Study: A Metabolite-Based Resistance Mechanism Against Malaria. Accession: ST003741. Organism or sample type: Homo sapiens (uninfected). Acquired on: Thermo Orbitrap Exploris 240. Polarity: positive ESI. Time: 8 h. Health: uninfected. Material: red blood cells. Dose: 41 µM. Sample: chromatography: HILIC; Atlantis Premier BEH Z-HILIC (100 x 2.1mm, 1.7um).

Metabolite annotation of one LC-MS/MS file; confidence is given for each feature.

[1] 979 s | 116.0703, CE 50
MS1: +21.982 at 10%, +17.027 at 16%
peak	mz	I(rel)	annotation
1	56.0577	12
2	70.0650	100	C4H8N+ pyrrolinium (proline/pyrrolidine immonium)
3	72.0808	47	C4H10N+ loss of CO2
4	98.0965	11
5	110.9316	12
6	116.0706	18	precursor
Assignment: C5H9NO2, seen as [M+H]+; assigned to Proline, O=C(O)C1CCCN1.
Chance of each structure for C5H9NO2 [M+H]+: Proline, O=C(O)C1CCCN1, p=93%; something else, p=7%

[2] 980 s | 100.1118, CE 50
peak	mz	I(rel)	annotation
1	55.0543	21	C4H7+ loss of C2H7N
2	83.0852	7	C6H11+ loss of NH3
3	83.9564	7
4	100.1119	100	precursor
Assignment: The ion is C6H14N+.

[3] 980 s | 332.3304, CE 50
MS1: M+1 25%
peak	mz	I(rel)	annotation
1	58.0650	45	C3H8N+
2	91.0541	100	C7H7+
3	240.2685	22	C16H34N+ loss of C7H8
4	332.3308	71	precursor
Assignment: The ion is C23H42N+. Likely class: Benzene and substituted derivatives.

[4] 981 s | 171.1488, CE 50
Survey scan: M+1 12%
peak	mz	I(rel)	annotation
1	41.9246	25
2	46.0651	100	C2H8N+
3	55.0542	56	C4H7+
4	72.0444	67	C3H6NO+ loss of C6H13N
5	83.0858	33	C6H11+ from *C1CCCCC1
6	89.0710	69	C3H9N2O+ loss of C6H10
7	95.0050	26
8	171.1495	53	precursor
Assignment: C9H18N2O, seen as [M+H]+; assigned to 3-Cyclohexyl-1,1-dimethylurea, CN(C)C(=O)NC1CCCCC1.
Chance of each structure for C9H18N2O [M+H]+: 3-Cyclohexyl-1,1-dimethylurea, CN(C)C(=O)NC1CCCCC1, p=91%; something else, p=9%

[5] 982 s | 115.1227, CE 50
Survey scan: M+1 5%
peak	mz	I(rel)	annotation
1	44.0495	7	C2H6N+ loss of C4H9N
2	48.0348	5
3	55.0542	23	C4H7+ loss of C2H8N2
4	70.0653	23	C4H8N+ loss of C2H7N
5	72.0807	100	C4H10N+ loss of C2H5N
6	87.0916	8	C4H11N2+ loss of C2H4
7	98.0962	6	C6H12N+ loss of NH3
8	115.1228	5	precursor
Assignment: C6H15N2+; most likely C6H14N2 as [M+H]+. No structure assigned.
Chance of each structure for C6H14N2 [M+H]+: 2,4,5-trimethylimidazolidine, CC1NC(C)C(C)N1, p=5%; 2-methyl-1,3-diazepane, CC1NCCCCN1, p=4%; N'-ethenylbutane-1,4-diamine, C=CNCCCCN, p=4%; 2-(aziridin-1-yl)-2-methylpropan-1-amine, CC(C)(CN)N1CC1, p=3%; something else, p=84%
